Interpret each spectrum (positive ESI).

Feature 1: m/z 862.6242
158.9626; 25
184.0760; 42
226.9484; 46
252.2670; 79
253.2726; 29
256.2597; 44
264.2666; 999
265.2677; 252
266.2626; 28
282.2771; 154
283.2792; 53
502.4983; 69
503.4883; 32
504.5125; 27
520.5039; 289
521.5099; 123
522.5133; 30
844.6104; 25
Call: Hex2Cer 18:1;O2/16:0, C46H87NO13, [M+H]+ (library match). Compound class: dihexosylceramide. Retention 8.4 min.
Assigned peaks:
252.2670 = C17H34N+
264.2666 = C18H34N+
282.2771 = C18H36NO+
502.4983 = C34H64NO+
504.5125 = C34H66NO+

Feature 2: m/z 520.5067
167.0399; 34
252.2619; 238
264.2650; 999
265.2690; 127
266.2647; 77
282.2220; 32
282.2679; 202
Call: ceramide; Cer 18:1;O2/16:0; C34H67NO3; [M+H-H2O]+. Retention 9.4 min.

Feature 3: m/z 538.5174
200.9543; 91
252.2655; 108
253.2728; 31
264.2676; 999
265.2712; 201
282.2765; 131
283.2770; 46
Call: ceramide; Cer 18:1;O2/16:0; C34H67NO3; [M+H]+. Retention 9.4 min.
Assigned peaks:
252.2655 = C17H34N+
264.2676 = C18H34N+
282.2765 = C18H36NO+

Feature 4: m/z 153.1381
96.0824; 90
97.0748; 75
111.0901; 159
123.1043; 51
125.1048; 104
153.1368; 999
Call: Ion formula C9H17N2+; adduct and structure open. Retention 9.6 min.
Assigned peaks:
97.0748 = C5H9N2+ loss of C4H8
111.0901 = C6H11N2+ loss of C3H6
153.1368 = C9H17N2+ precursor

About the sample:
Source given for the study: animalia
Instrument: maXis
Preparation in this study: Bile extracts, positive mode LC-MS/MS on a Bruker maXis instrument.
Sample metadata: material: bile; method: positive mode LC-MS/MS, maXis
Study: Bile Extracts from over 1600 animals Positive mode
